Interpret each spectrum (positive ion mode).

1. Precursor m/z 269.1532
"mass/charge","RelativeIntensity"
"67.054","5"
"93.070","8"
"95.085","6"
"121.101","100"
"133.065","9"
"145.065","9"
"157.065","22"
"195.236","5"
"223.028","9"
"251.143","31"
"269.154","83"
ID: Composition C18H21O2+; not identified further. Estimated probability 0.96. RT 247 s.
Peak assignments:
  269.154 C18H21O2+ (precursor)
  251.143 C18H19O+
  157.065 C11H9O+
  145.065 C10H9O+
  133.065 C9H9O+
  121.101 C9H13+
  95.085 C7H11+
  93.070 C7H9+
  67.054 C5H7+

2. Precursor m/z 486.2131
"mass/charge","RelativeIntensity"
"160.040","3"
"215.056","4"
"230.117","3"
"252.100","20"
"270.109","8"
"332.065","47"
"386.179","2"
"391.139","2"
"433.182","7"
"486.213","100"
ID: No confident match or formula. RT 358 s.

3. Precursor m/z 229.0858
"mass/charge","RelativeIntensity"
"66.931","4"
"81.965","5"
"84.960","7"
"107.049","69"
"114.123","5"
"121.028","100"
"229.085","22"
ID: Composition C14H13O3+; not identified further. Estimated probability 1.00. RT 230 s.
Peak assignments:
  229.085 C14H13O3+ (precursor)
  121.028 C7H5O2+
  107.049 C7H7O+

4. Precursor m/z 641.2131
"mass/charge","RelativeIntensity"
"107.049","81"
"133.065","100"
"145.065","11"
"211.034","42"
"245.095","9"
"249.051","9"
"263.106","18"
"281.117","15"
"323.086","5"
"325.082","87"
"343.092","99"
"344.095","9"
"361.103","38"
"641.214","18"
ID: Best formula C33H34F2N2O7S as [M+H]+; not identified further. RT 258 s.
Peak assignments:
  641.214 C33H35F2N2O7S+ (precursor)
  145.065 C10H9O+
  133.065 C9H9O+
  107.049 C7H7O+

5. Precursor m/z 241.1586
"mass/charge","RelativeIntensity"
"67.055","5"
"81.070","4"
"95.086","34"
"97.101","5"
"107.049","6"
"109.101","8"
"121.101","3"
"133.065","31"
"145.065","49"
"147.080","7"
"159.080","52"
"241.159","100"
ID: Composition C17H21O+; not identified further. Estimated probability 1.00. RT 247 s.
Peak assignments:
  241.159 C17H21O+ (precursor)
  159.080 C11H11O+
  147.080 C10H11O+
  145.065 C10H9O+
  133.065 C9H9O+
  121.101 C9H13+
  109.101 C8H13+
  107.049 C7H7O+
  97.101 C7H13+
  95.086 C7H11+
  81.070 C6H9+
  67.055 C5H7+

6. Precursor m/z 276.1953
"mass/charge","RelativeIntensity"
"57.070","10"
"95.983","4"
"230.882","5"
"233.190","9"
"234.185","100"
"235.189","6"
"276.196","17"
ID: Composition C17H26NO2+; not identified further. Estimated probability 0.93. RT 280 s.
Peak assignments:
  276.196 C17H26NO2+ (precursor)
  234.185 C15H24NO+
  233.190 C16H25O+
  57.070 C4H9+
Chance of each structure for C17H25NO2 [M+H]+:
  CC(C)(C)c1cc(C2CC(=O)N2)cc(C(C)(C)C)c1O (in silico): 10%
  3-(3,5-ditert-butyl-2-hydroxyphenyl)prop-2-enamide, CC(C)(C)c1cc(C=CC(N)=O)c(O)c(C(C)(C)C)c1: 3%
  not listed: 87%

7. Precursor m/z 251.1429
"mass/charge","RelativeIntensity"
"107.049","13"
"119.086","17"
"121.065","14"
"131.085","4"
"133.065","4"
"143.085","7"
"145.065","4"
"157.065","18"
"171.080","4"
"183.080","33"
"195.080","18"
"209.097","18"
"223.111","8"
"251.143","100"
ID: Composition C18H19O+; not identified further. Estimated probability 0.99. RT 250 s.
Peak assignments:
  251.143 C18H19O+ (precursor)
  223.111 C16H15O+
  209.097 C15H13O+
  195.080 C14H11O+
  183.080 C13H11O+
  171.080 C12H11O+
  157.065 C11H9O+
  145.065 C10H9O+
  143.085 C11H11+
  133.065 C9H9O+
  131.085 C10H11+
  121.065 C8H9O+
  119.086 C9H11+
  107.049 C7H7O+
Chance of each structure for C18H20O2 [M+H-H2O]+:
  CC12C=CC3c4ccc(O)cc4CCC3C1C=CC2O (in silico): 13%
  not listed: 87%

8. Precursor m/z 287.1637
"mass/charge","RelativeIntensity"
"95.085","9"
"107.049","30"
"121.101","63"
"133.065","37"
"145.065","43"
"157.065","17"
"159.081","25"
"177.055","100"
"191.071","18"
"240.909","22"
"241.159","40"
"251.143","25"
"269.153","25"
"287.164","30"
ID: Composition C18H23O3+; not identified further. Estimated probability 1.00. RT 247 s.
Peak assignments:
  287.164 C18H23O3+ (precursor)
  269.153 C18H21O2+
  251.143 C18H19O+
  241.159 C17H21O+
  191.071 C11H11O3+
  177.055 C10H9O3+
  159.081 C11H11O+
  157.065 C11H9O+
  145.065 C10H9O+
  133.065 C9H9O+
  121.101 C9H13+
  107.049 C7H7O+
  95.085 C7H11+

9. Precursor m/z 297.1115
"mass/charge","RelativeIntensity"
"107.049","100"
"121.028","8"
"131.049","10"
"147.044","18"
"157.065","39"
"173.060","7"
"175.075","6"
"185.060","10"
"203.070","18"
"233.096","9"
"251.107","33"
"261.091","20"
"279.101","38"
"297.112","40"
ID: Composition C18H17O4+; not identified further. Estimated probability 1.00. RT 249 s.
Peak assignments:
  297.112 C18H17O4+ (precursor)
  279.101 C18H15O3+
  261.091 C18H13O2+
  251.107 C17H15O2+
  233.096 C17H13O+
  203.070 C12H11O3+
  185.060 C12H9O2+
  175.075 C11H11O2+
  173.060 C11H9O2+
  157.065 C11H9O+
  147.044 C9H7O2+
  131.049 C9H7O+
  121.028 C7H5O2+
  107.049 C7H7O+

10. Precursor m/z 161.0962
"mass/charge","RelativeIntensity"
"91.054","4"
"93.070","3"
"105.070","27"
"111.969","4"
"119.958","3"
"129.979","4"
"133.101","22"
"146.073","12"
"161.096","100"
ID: Composition C11H13O+; not identified further. Estimated probability 1.00. RT 384 s.
Peak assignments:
  161.096 C11H13O+ (precursor)
  146.073 C10H10O+•
  133.101 C10H13+
  105.070 C8H9+
  93.070 C7H9+
  91.054 C7H7+
Chance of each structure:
  2,8-dimethyl-3,4-dihydro-2H-chromen-4-ol, Cc1cccc2c1OC(C)CC2O as [M+H-H2O]+: 4%
  2,6-dimethyl-2H-chromene, Cc1ccc2c(c1)C=CC(C)O2 as [M+H]+: 3%
  2,7-dimethyl-2H-chromene, Cc1ccc2c(c1)OC(C)C=C2 as [M+H]+: 3%
  Cc1ccc2c(c1)C(O)C(C)CO2 as [M+H-H2O]+ (in silico): 3%
  not listed: 87%

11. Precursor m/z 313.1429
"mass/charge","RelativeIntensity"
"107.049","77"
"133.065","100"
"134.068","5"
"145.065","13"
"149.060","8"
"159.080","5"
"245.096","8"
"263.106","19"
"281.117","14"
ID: Ion C19H21O4+, likely [M+H]+ of C19H20O4; structure open. Estimated probability 0.75. RT 245 s.
Peak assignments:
  281.117 C18H17O3+
  263.106 C18H15O2+
  245.096 C18H13O+
  159.080 C11H11O+
  149.060 C9H9O2+
  145.065 C10H9O+
  133.065 C9H9O+
  107.049 C7H7O+

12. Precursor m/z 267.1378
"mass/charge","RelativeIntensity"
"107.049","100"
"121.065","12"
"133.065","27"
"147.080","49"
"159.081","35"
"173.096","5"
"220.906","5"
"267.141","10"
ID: Composition C18H19O2+; not identified further. Estimated probability 1.00. RT 279 s.
Peak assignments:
  267.141 C18H19O2+ (precursor)
  173.096 C12H13O+
  159.081 C11H11O+
  147.080 C10H11O+
  133.065 C9H9O+
  121.065 C8H9O+
  107.049 C7H7O+

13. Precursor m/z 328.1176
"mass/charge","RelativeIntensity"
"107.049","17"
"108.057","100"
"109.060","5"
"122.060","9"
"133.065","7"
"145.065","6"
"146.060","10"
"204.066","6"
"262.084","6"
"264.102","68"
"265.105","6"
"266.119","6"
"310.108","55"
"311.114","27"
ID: Composition C18H18NO5+; not identified further. Estimated probability 0.90. RT 227 s.
Peak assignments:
  310.108 C18H16NO4+
  266.119 C17H16NO2+
  264.102 C17H14NO2+
  204.066 C11H10NO3+
  146.060 C9H8NO+
  145.065 C10H9O+
  133.065 C9H9O+
  122.060 C7H8NO+
  108.057 C7H8O+•
  107.049 C7H7O+
Chance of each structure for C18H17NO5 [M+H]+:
  CC(C)(O)C1OC(=O)c2cc(O)c3[nH]c4ccccc4c3c2C1O: 11%
  CC1(C)Oc2c(C=O)cc3c([nH]c4cc(O)ccc43)c2C(O)C1O: 4%
  not listed: 85%

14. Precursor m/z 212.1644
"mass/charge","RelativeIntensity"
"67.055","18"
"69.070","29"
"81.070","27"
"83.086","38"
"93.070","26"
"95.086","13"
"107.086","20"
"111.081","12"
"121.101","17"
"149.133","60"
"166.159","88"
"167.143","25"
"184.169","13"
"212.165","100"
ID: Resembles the [M+H-H2O]+ spectrum of Dodecanedioic acid (O=C(O)CCCCCCCCCCC(=O)O, m/z 213.1485); the precursor differs by +HN -O. Ion formula C12H22NO2+. The formula is firmer than the structure. RT 237 s.
Peak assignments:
  212.165 C12H22NO2+ (precursor)
  167.143 C11H19O+
  166.159 C11H20N+
  149.133 C11H17+
  121.101 C9H13+
  111.081 C7H11O+
  107.086 C8H11+
  95.086 C7H11+
  93.070 C7H9+
  83.086 C6H11+
  81.070 C6H9+
  69.070 C5H9+
  67.055 C5H7+

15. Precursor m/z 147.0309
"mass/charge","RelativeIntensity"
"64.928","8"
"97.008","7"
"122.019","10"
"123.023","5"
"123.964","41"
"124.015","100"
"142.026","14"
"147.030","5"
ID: Not annotated. RT 296 s.

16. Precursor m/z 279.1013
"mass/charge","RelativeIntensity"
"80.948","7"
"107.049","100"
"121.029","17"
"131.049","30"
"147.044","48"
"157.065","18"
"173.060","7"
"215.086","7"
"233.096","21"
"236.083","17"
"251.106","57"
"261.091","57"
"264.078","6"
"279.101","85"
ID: Composition C18H15O3+; not identified further. Estimated probability 1.00. RT 250 s.
Peak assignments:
  279.101 C18H15O3+ (precursor)
  261.091 C18H13O2+
  251.106 C17H15O2+
  236.083 C16H12O2+•
  233.096 C17H13O+
  215.086 C17H11+
  173.060 C11H9O2+
  157.065 C11H9O+
  147.044 C9H7O2+
  131.049 C9H7O+
  121.029 C7H5O2+
  107.049 C7H7O+

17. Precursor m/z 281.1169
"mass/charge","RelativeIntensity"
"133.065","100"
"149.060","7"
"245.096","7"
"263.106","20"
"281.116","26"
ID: Composition C18H17O3+; not identified further. Class: Furanoid lignans. Estimated probability 0.98. RT 246 s.
Peak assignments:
  281.116 C18H17O3+ (precursor)
  263.106 C18H15O2+
  245.096 C18H13O+
  149.060 C9H9O2+
  133.065 C9H9O+
Chance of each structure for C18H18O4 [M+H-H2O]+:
  Enterolactone, O=C1OCC(Cc2cccc(O)c2)C1Cc1cccc(O)c1: 30%
  not listed: 70%

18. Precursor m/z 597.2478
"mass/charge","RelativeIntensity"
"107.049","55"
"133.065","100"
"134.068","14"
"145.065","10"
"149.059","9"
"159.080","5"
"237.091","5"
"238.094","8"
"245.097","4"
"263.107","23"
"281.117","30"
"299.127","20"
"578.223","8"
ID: Composition C36H37O8+; not identified further. Estimated probability 1.00. RT 255 s.
Peak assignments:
  281.117 C18H17O3+
  263.107 C18H15O2+
  245.097 C18H13O+
  237.091 C16H13O2+
  159.080 C11H11O+
  149.059 C9H9O2+
  145.065 C10H9O+
  133.065 C9H9O+
  107.049 C7H7O+
Chance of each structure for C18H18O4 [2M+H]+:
  Enterolactone, O=C1OCC(Cc2cccc(O)c2)C1Cc1cccc(O)c1: 30%
  4,5-bis[(3-hydroxyphenyl)methyl]oxolan-3-one, O=C1COC(Cc2cccc(O)c2)C1Cc1cccc(O)c1: 15%
  4,4-bis[(3-hydroxyphenyl)methyl]oxolan-2-one, O=C1CC(Cc2cccc(O)c2)(Cc2cccc(O)c2)CO1: 5%
  not listed: 50%

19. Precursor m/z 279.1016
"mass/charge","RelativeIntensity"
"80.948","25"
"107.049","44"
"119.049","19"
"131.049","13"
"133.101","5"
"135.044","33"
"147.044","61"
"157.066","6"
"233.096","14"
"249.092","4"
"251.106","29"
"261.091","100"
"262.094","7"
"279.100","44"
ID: Composition C18H15O3+; not identified further. Estimated probability 1.00. RT 304 s.
Peak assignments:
  279.100 C18H15O3+ (precursor)
  261.091 C18H13O2+
  251.106 C17H15O2+
  233.096 C17H13O+
  147.044 C9H7O2+
  135.044 C8H7O2+
  131.049 C9H7O+
  119.049 C8H7O+
  107.049 C7H7O+

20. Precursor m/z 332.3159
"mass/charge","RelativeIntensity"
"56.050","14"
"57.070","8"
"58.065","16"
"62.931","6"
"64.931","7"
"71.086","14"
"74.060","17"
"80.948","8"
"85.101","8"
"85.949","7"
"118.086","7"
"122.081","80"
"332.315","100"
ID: Composition C19H42NO3+; not identified further. Estimated probability 0.95. RT 355 s.
Peak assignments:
  332.315 C19H42NO3+ (precursor)
  122.081 C4H12NO3+
  118.086 C5H12NO2+
  85.101 C6H13+
  74.060 C3H8NO+
  71.086 C5H11+
  58.065 C3H8N+
  57.070 C4H9+
  56.050 C3H6N+
Chance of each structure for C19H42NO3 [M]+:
  CCCCCCCCCCCCCCC[N+](O)(CCO)CCO (in silico): 15%
  not listed: 85%

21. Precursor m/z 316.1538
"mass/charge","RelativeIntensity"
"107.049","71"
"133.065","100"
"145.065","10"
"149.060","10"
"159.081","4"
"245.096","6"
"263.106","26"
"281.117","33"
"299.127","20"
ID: C18H18O4, seen as [M+NH4]+. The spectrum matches Enterolactone, O=C1OCC(Cc2cccc(O)c2)C1Cc1cccc(O)c1 (MSI level 2). No standard was run, so an isomer is possible. RT 253 s.
Peak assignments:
  299.127 C18H19O4+
  281.117 C18H17O3+
  263.106 C18H15O2+
  245.096 C18H13O+
  159.081 C11H11O+
  149.060 C9H9O2+
  145.065 C10H9O+
  133.065 C9H9O+
  107.049 C7H7O+

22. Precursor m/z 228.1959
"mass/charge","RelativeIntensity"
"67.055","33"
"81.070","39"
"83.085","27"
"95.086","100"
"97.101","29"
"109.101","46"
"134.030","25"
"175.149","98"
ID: Composition C13H26NO2+; not identified further. Estimated probability 1.00. RT 281 s.
Peak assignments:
  175.149 C13H19+
  109.101 C8H13+
  97.101 C7H13+
  95.086 C7H11+
  83.085 C6H11+
  81.070 C6H9+
  67.055 C5H7+

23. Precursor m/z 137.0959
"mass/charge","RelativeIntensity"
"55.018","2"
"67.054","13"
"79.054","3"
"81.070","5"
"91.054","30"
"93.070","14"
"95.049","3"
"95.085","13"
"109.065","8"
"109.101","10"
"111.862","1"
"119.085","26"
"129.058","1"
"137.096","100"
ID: Composition C9H13O+; not identified further. Estimated probability 1.00. RT 253 s.
Peak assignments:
  137.096 C9H13O+ (precursor)
  119.085 C9H11+
  109.101 C8H13+
  109.065 C7H9O+
  95.085 C7H11+
  95.049 C6H7O+
  93.070 C7H9+
  91.054 C7H7+
  81.070 C6H9+
  79.054 C6H7+
  67.054 C5H7+
  55.018 C3H3O+

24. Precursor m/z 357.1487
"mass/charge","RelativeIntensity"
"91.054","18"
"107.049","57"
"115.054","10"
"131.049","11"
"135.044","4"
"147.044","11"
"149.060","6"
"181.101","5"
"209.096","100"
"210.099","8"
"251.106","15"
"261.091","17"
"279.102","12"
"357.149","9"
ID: Composition C24H21O3+; not identified further. Estimated probability 0.93. RT 304 s.
Peak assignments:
  357.149 C24H21O3+ (precursor)
  279.102 C18H15O3+
  261.091 C18H13O2+
  251.106 C17H15O2+
  209.096 C15H13O+
  181.101 C14H13+
  149.060 C9H9O2+
  147.044 C9H7O2+
  135.044 C8H7O2+
  131.049 C9H7O+
  115.054 C9H7+
  107.049 C7H7O+
  91.054 C7H7+

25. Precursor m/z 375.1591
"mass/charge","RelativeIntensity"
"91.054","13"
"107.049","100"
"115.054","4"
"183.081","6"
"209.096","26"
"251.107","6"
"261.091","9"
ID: Composition C24H23O4+; not identified further. Estimated probability 0.99. RT 303 s.
Peak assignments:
  261.091 C18H13O2+
  251.107 C17H15O2+
  209.096 C15H13O+
  183.081 C13H11O+
  115.054 C9H7+
  107.049 C7H7O+
  91.054 C7H7+

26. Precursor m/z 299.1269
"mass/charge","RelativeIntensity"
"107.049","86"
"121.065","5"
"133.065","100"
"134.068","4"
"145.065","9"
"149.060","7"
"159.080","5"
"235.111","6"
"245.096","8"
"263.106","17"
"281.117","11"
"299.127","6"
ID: Enterolactone, C18H18O4, [M+H]+, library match (level 2). SMILES O=C1OCC(Cc2cccc(O)c2)C1Cc1cccc(O)c1 Possibly an in-source product of scan 21. RT 252 s.
Peak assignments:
  299.127 C18H19O4+ (precursor)
  281.117 C18H17O3+
  263.106 C18H15O2+
  245.096 C18H13O+
  235.111 C17H15O+
  159.080 C11H11O+
  149.060 C9H9O2+
  145.065 C10H9O+
  133.065 C9H9O+
  121.065 C8H9O+
  107.049 C7H7O+

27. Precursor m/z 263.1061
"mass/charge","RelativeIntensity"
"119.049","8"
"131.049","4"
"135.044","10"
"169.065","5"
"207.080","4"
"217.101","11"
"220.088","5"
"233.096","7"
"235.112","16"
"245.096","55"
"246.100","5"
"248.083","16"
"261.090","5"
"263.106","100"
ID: Composition C18H15O2+; not identified further. Estimated probability 1.00. Possibly an in-source product of scan 21. RT 252 s.
Peak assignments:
  263.106 C18H15O2+ (precursor)
  248.083 C17H12O2+•
  245.096 C18H13O+
  235.112 C17H15O+
  233.096 C17H13O+
  217.101 C17H13+
  207.080 C15H11O+
  169.065 C12H9O+
  135.044 C8H7O2+
  131.049 C9H7O+
  119.049 C8H7O+

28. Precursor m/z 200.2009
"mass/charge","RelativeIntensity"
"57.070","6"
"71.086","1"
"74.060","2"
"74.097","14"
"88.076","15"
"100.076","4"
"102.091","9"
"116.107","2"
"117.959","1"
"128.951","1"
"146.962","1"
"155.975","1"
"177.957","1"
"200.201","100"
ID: Ion C12H26NO+, likely [M+H]+ of C12H25NO; structure open. Class: Fatty Acyls. Estimated probability 0.97. RT 360 s.
Peak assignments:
  200.201 C12H26NO+ (precursor)
  116.107 C6H14NO+
  102.091 C5H12NO+
  100.076 C5H10NO+
  88.076 C4H10NO+
  74.097 C4H12N+
  74.060 C3H8NO+
  71.086 C5H11+
  57.070 C4H9+
Chance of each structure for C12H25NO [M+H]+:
  N,N-diethyloctanamide, CCCCCCCC(=O)N(CC)CC: 9%
  Dodecanamide, CCCCCCCCCCCC(N)=O: 7%
  not listed: 84%

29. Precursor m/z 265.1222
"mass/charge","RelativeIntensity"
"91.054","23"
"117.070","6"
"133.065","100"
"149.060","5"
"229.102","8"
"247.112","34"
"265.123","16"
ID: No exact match. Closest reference: Enterolactone, O=C1OCC(Cc2cccc(O)c2)C1Cc1cccc(O)c1 ([M+H-H2O]+ 281.1172), shifted by -15.9949 (-O). That gives C18H17O2+. RT 302 s.
Peak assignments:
  265.123 C18H17O2+ (precursor)
  247.112 C18H15O+
  229.102 C18H13+
  149.060 C9H9O2+
  133.065 C9H9O+
  117.070 C9H9+
  91.054 C7H7+

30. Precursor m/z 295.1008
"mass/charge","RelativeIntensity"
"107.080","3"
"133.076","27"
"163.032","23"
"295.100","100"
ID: Ion C16H15N4S+, likely [M+H]+ of C16H14N4S; structure open. Estimated probability 0.90. RT 276 s.
Peak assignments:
  295.100 C16H15N4S+ (precursor)
  163.032 C8H7N2S+
  133.076 C8H9N2+

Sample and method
Acquired on: Q Exactive
Method: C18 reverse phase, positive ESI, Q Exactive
Run type: standard
Dataset: ONR Primary Bile acids
Repository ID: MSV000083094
